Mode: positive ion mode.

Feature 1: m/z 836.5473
[91.053, 3%] [159.118, 4%] [184.073, 78%] [185.075, 6%] [207.998, 27%] [341.306, 12%](C21H41O3+) [342.310, 5%] [385.271, 5%](C18H42O6P+) [398.263, 3%] [446.714, 4%] [627.540, 3%] [649.518, 4%] [651.535, 100%] [652.537, 68%] [653.546, 22%] [654.546, 6%] [834.538, 4%] [834.592, 5%]
Best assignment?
[M+H]+ of PS 40:6, C46H78NO10P (rule-based lipid annotation). Eluted at 9.6 min.

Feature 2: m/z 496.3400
[86.097, 7%] [104.109, 14%] [105.110, 3%] [124.999, 11%](C2H6O4P+) [166.066, 3%](C12H8N+) [184.073, 100%](C5H15NO4P+) [185.076, 6%] [258.114, 2%] [313.273, 8%](C19H37O3+) [478.329, 5%](C24H49NO6P+) [496.341, 14%](C24H51NO7P+ precursor)
Best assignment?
[M+H]+ of LPC 16:0, C24H50NO7P; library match, given at the level the spectrum supports. Branching and the place of the chain on the backbone are not determined. Belongs to lysophosphatidylcholine. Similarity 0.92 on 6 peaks. Eluted at 6.5 min.

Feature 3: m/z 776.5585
[81.072, 7%] [93.072, 9%] [95.086, 9%](C7H11+) [121.101, 10%](C9H13+) [135.116, 6%](C10H15+) [184.072, 28%](C9H12O4+•) [294.316, 17%](C20H40N+) [295.316, 7%] [307.300, 21%](C21H39O+) [385.274, 100%](C25H37O3+) [386.279, 30%] [387.289, 27%](C25H39O3+) [389.305, 40%](C25H41O3+) [390.309, 6%] [392.294, 46%] [393.292, 8%] [466.325, 6%] [635.540, 9%](C43H71O3+)
Best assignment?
Ion formula C45H79NO7P+; adduct and structure open. Likely class: Glycerophospholipids. Eluted at 9.8 min.

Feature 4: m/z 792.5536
[93.073, 6%] [109.100, 7%] [123.116, 5%](C9H15+) [124.999, 5%](C2H6O4P+) [129.072, 5%] [147.116, 5%] [159.116, 5%](C12H15+) [184.073, 100%](C5H15NO4P+) [185.072, 7%] [196.072, 5%] [341.307, 12%](C24H39N+•) [385.277, 7%] [651.534, 96%](C43H71O4+) [652.537, 62%] [653.550, 36%](C43H73O4+) [654.549, 8%] [655.558, 9%] [666.486, 7%](C38H69NO6P+)
What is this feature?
Ion formula C45H79NO8P+; adduct and structure open. Likely class: Glycerophospholipids. Eluted at 8.6 min.

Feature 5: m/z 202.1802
[81.069, 10%](C6H9+) [84.083, 12%] [85.067, 20%] [102.092, 100%](C5H12NO+) [123.115, 4%] [176.979, 4%] [202.181, 31%](C11H24NO2+ precursor)
Identity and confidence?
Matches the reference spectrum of 4-Hydroxy-1-(2-hydroxyethyl)-2,2,6,6-tetramethylpiperidine. Formula C11H23NO2, ion [M+H]+, structure C1(O)CC(C)(C)N(CCO)C(C)(C)C1. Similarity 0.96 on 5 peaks. Eluted at 0.6 min.

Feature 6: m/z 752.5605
[95.085, 10%](C7H11+) [119.085, 11%](C9H11+) [129.059, 7%] [133.104, 7%] [184.074, 76%](C5H15NO4P+) [203.179, 12%](C15H23+) [294.314, 11%] [307.301, 10%](C21H39O+) [359.260, 9%] [361.273, 100%](C23H37O3+) [362.276, 32%] [387.289, 15%](C25H39O3+) [392.293, 27%] [393.301, 8%](C24H41O4+) [466.332, 7%] [570.521, 7%] [611.539, 8%](C41H71O3+) [694.503, 8%]
What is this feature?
Ion formula C43H79NO7P+; adduct and structure open. Likely class: Glycerophospholipids. Eluted at 8.2 min.

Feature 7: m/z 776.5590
[93.071, 4%] [105.071, 5%] [121.101, 4%] [131.087, 5%] [133.102, 5%](C10H13+) [135.118, 4%] [184.074, 33%](C5H15NO4P+) [294.317, 9%](C20H40N+) [307.299, 15%](C21H39O+) [385.273, 100%] [386.278, 28%] [387.289, 31%](C25H39O3+) [388.289, 7%] [389.307, 19%](C25H41O3+) [392.293, 31%](C20H43NO4P+) [393.296, 7%] [635.539, 6%](C43H71O3+) [636.548, 3%]
Identity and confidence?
Ion formula C45H79NO7P+; adduct and structure open. Likely class: Glycerophospholipids. Eluted at 9.5 min.

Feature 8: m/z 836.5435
[109.101, 4%](C8H13+) [131.085, 6%](C10H11+) [147.114, 4%] [155.014, 3%] [184.073, 31%] [201.163, 4%](C15H21+) [267.269, 3%] [341.306, 10%](C21H41O3+) [342.311, 6%] [385.274, 4%] [398.262, 4%] [421.263, 4%] [651.536, 100%] [652.539, 55%] [653.543, 22%] [654.546, 6%] [834.593, 4%] [836.545, 4%](C46H79NO10P+ precursor)
Best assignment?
[M+H]+ of PS 40:6, C46H78NO10P (rule-based lipid annotation). Sum composition; the individual chains are not resolved. Eluted at 8.5 min.

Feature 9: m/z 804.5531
[146.982, 10%] [184.073, 100%](C5H15NO4P+) [185.076, 4%] [599.501, 3%] [619.473, 3%] [621.484, 16%] [622.487, 3%] [745.477, 7%](C43H70O8P+) [746.477, 5%](C42H69NO8P+) [802.554, 2%] [804.551, 12%](C46H79NO8P+ precursor)
Annotation?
[M+H]+ of PC 38:7, C46H78NO8P. Eluted at 8.8 min.

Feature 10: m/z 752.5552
[95.086, 7%](C7H11+) [109.101, 7%](C8H13+) [119.086, 9%](C9H11+) [133.101, 13%](C10H13+) [184.074, 61%](C5H15NO4P+) [203.180, 12%](C15H23+) [269.225, 8%](C20H29+) [287.237, 7%](C20H31O+) [294.317, 11%] [307.301, 18%](C21H39O+) [359.257, 12%](C23H35O3+) [361.274, 100%](C23H37O3+) [362.277, 29%] [387.293, 10%] [392.291, 32%](C20H43NO4P+) [570.524, 7%](C38H68NO2+) [611.542, 12%](C41H71O3+) [694.516, 10%](C40H73NO6P+)
Which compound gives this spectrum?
Ion formula C43H79NO7P+; adduct and structure open. Likely class: Glycerophospholipids. Eluted at 8.7 min.

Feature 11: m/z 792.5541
[109.102, 7%](C8H13+) [164.008, 23%] [184.073, 100%](C5H15NO4P+) [185.075, 7%] [341.309, 8%] [385.273, 6%] [649.517, 18%] [650.523, 7%] [651.536, 51%](C43H71O4+) [652.535, 34%] [653.548, 22%](C43H73O4+) [654.548, 10%](C42H72NO4+) [655.560, 9%] [731.497, 8%] [747.492, 8%] [748.501, 6%] [789.565, 7%] [790.544, 13%]
Identity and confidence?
Ion formula C45H79NO8P+; adduct and structure open. Likely class: Glycerophospholipids. Eluted at 9.1 min.

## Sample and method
MS platform: maXis
Run type: blank
Data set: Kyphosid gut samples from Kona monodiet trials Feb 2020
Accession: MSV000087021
